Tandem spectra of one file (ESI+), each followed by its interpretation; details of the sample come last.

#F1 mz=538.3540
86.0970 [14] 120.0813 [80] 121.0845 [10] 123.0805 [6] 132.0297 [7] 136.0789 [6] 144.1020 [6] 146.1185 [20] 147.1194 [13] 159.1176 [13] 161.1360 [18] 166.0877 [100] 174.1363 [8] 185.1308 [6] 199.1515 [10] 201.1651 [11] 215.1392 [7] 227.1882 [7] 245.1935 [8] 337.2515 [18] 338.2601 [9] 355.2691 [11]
Composition C33H48NO5+; not identified further. Confidence 0.97. RT 5.9 min.
Peak formulas, by exact mass: 86.0970 C5H12N+; 120.0813 C8H10N+; 123.0805 C8H11O+; 132.0297 C4H6NO4+; 144.1020 C7H14NO2+; 146.1185 C7H16NO2+; 159.1176 C12H15+; 166.0877 C9H12NO2+; 201.1651 C15H21+

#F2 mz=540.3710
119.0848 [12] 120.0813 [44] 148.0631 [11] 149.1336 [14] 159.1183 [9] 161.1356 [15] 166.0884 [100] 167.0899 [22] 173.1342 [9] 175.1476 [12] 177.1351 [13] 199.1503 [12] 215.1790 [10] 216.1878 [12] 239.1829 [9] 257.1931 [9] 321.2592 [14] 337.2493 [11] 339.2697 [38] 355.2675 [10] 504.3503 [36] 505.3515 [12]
Phe-DCA, CC(CCC(=O)NC(Cc1ccccc1)C(=O)O)C1CCC2C3CCC4CC(O)CCC4(C)C3CC(O)C12C or a close isomer (C33H49NO5, [M+H]+). Confidence 0.92. RT 6.3 min.
Structure candidates for C33H49NO5 [M+H]+, most likely first: Phe-DCA, CC(CCC(=O)NC(Cc1ccccc1)C(=O)O)C1CCC2C3CCC4CC(O)CCC4(C)C3CC(O)C12C: 48%; Phenylalanine conjugated chenodeoxycholic acid, CC(CCC(=O)NC(Cc1ccccc1)C(=O)O)C1CCC2C3C(O)CC4CC(O)CCC4(C)C3CCC12C: 4%; other: 48%
Peak formulas, by exact mass: 120.0813 C8H10N+; 149.1336 C11H17+; 159.1183 C12H15+; 166.0884 C9H12NO2+; 173.1342 C13H17+; 199.1503 C15H19+; 215.1790 C16H23+; 257.1931 C18H25O+; 321.2592 C24H33+; 339.2697 C24H35O+; 355.2675 C24H35O2+; 504.3503 C33H46NO3+ (loss of 2 H2O)

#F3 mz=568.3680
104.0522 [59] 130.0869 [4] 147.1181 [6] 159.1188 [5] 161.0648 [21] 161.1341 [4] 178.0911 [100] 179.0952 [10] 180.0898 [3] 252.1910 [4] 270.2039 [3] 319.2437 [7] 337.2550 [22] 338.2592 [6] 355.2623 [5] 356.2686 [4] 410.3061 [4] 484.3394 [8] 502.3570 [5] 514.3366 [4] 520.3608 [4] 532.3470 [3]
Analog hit: Met-bMCA | CSCCC(NC(=O)CCC(C)C1CCC2C3C(O)C(O)C4CC(O)CCC4(C)C3CCC12C)C(=O)O | [M+H]+ | delta +28.0313 | +C2H4. So [M+H]+ of C31H53NO6S. RT 5.9 min.
Peak formulas, by exact mass: 104.0522 C4H10NS+; 130.0869 C6H12NO2+; 147.1181 C11H15+; 159.1188 C12H15+; 161.0648 C7H13O2S+; 161.1341 C12H17+; 178.0911 C7H16NO2S+; 337.2550 C21H37OS+; 355.2623 C24H35O2+; 514.3366 C31H48NO3S+ (loss of 3 H2O); 532.3470 C31H50NO4S+ (loss of 2 H2O)

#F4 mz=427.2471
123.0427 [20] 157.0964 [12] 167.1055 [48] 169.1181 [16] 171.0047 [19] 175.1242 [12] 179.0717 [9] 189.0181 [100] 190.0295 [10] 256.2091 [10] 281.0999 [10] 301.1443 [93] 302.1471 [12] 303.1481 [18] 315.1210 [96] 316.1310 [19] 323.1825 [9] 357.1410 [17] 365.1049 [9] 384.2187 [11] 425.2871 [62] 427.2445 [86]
Composition C24H36NaO5+; not identified further. Confidence 0.92. RT 7.0 min.
Structure candidates for C24H36O5 [M+Na]+, most likely first: 2-O-octanoyl 1-O-octyl benzene-1,2-dicarboxylate, CCCCCCCCOC(=O)c1ccccc1C(=O)OC(=O)CCCCCCC: 20%; other: 80%
Peak formulas, by exact mass: 123.0427 C5H8NaO2+; 167.1055 C8H16NaO2+; 179.0717 C10H11O3+; 315.1210 C16H20NaO5+; 323.1825 C16H28NaO5+; 427.2445 C24H36NaO5+ precursor

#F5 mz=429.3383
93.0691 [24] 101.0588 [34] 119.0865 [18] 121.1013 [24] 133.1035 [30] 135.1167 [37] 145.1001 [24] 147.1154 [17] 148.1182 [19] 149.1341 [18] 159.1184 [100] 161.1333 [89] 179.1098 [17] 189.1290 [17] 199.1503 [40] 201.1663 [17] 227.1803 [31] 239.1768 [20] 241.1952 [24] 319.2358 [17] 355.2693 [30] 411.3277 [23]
Composition C28H45O3+; not identified further. Confidence 0.98. RT 6.7 min.
Structure candidates, most likely first: CC(CCC(=O)OC(C)(C)C)C1CCC2C3C(=O)CC4CC(O)CCC4(C)C3CCC12C as [M+H-H2O]+: 13%; CC(CCC(=O)OC(C)(C)C)C1CCC2C3C(O)C(O)C4CC(O)CCC4(C)C3CCC12C as [M+H-2H2O]+ (in silico): 7%; CCCCOC(=O)CCC(C)C1CCC2C3C(O)C(O)C4CC(O)CCC4(C)C3CCC12C as [M+H-2H2O]+ (in silico): 5%; other: 75%
Peak formulas, by exact mass: 93.0691 C7H9+; 119.0865 C9H11+; 121.1013 C9H13+; 135.1167 C10H15+; 149.1341 C11H17+; 159.1184 C12H15+; 161.1333 C12H17+; 189.1290 C13H17O+; 199.1503 C15H19+; 201.1663 C15H21+; 227.1803 C17H23+; 241.1952 C18H25+; 411.3277 C28H43O2+ (loss of H2O)

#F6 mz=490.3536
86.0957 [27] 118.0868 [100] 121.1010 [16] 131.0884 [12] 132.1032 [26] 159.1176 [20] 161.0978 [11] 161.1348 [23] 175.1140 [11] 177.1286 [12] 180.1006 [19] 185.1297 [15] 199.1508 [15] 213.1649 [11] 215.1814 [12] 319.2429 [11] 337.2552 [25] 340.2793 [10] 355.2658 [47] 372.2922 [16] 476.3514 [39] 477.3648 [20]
Composition C29H48NO5+; not identified further. Confidence 0.97. RT 5.7 min.
Structure candidates for C29H47NO5 [M+H]+, most likely first: 7-oxovalinolithocholic acid, CC(C)C(NC(=O)CCC(C)C1CCC2C3C(=O)CC4CC(O)CCC4(C)C3CCC12C)C(=O)O: 13%; CC(C)C(NC(=O)CCC(C)C1CCC2C3CC(=O)C4CC(O)CCC4(C)C3CCC12C)C(=O)O (in silico): 6%; other: 81%
Peak formulas, by exact mass: 86.0957 C5H12N+; 118.0868 C5H12NO2+; 121.1010 C9H13+; 132.1032 C6H14NO2+; 159.1176 C12H15+; 161.0978 C11H13O+; 175.1140 C12H15O+; 177.1286 C12H17O+; 213.1649 C16H21+; 215.1814 C16H23+; 355.2658 C24H35O2+; 372.2922 C24H38NO2+

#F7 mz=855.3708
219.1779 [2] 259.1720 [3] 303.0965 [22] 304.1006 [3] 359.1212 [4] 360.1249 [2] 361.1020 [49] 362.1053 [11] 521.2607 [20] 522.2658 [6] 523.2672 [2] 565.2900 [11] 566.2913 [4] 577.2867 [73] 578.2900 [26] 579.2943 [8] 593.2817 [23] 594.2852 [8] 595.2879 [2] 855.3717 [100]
Unknown. RT 6.5 min.

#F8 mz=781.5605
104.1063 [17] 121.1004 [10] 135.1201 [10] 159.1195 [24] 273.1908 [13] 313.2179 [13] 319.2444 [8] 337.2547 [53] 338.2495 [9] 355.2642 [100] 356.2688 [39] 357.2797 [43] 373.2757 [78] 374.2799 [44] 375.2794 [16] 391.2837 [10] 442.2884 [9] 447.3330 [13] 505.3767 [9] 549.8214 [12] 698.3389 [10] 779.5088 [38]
Composition C48H77O8+; not identified further. Confidence 0.98. RT 6.9 min.
Peak formulas, by exact mass: 313.2179 C21H29O2+; 319.2444 C24H31+; 337.2547 C24H33O+; 355.2642 C24H35O2+; 357.2797 C24H37O2+; 373.2757 C24H37O3+; 391.2837 C24H39O4+; 447.3330 C24H47O7+; 505.3767 C27H53O8+

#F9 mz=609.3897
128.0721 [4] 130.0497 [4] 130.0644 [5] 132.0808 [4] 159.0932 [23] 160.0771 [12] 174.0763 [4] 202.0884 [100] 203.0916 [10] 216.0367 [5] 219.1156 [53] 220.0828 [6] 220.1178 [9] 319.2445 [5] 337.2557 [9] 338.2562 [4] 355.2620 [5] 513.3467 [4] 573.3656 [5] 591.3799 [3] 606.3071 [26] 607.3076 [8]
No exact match. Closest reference: Trp-bMCA, CC(CCC(=O)NC(Cc1c[nH]c2ccccc12)C(=O)O)C1CCC2C3C(O)C(O)C4CC(O)CCC4(C)C3CCC12C ([M+H]+ 595.3742), shifted by +14.0157 (+CH2). Likely C36H52N2O6, observed as [M+H]+. Likely change: one more CH2 (methylated form or homolog). The link is tentative. RT 5.9 min.
Peak formulas, by exact mass: 132.0808 C9H10N+; 159.0932 C10H11N2+; 160.0771 C10H10NO+; 202.0884 C12H12NO2+; 219.1156 C12H15N2O2+; 319.2445 C24H31+; 337.2557 C24H33O+; 355.2620 C19H35N2O4+

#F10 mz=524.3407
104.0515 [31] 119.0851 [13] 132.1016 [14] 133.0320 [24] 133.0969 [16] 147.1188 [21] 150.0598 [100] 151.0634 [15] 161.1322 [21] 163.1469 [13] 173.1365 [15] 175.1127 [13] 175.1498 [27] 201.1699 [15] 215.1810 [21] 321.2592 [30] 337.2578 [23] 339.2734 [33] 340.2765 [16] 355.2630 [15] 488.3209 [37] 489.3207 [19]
[M+H]+ of C29H49NO5S. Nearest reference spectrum Met-CDCA, CSCCC(NC(=O)CCC(C)C1CCC2C3C(O)CC4CC(O)CCC4(C)C3CCC12C)C(=O)O; the fit is partial, so an isomer is as likely. Ambiguous: Met-HDCA (CSCCC(NC(=O)CCC(C)C1CCC2C3CC(O)C4CC(O)CCC4(C)C3CCC12C)C(=O)O) fits too. RT 6.0 min.
Peak formulas, by exact mass: 119.0851 C9H11+; 133.0320 C5H9O2S+; 147.1188 C11H15+; 150.0598 C5H12NO2S+; 161.1322 C12H17+; 173.1365 C10H21S+; 175.1498 C13H19+; 215.1810 C16H23+; 339.2734 C21H39OS+; 488.3209 C29H46NO3S+ (loss of 2 H2O)

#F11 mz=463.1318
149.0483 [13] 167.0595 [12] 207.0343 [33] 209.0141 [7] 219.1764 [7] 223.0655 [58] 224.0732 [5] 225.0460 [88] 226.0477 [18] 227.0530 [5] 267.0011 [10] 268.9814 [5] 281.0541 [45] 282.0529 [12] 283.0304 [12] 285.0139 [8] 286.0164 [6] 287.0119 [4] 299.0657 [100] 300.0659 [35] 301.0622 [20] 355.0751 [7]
Composition C23H22F3N2O3S+; not identified further. Confidence 0.92. RT 6.9 min.
Peak formulas, by exact mass: 282.0529 C17H7F3N+

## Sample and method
Acquired on: maXis
This injection: material: synthetic conjugated bile acid mixture (bile acids CA, CDCA, DCA, HDCA, UDCA, muricholic acids with amino acids); run type: standard; method: maXis Q-ToF LC-MS/MS
Dataset: Synthetic Conjugated Bile Acid Mixtures qtof
Accession: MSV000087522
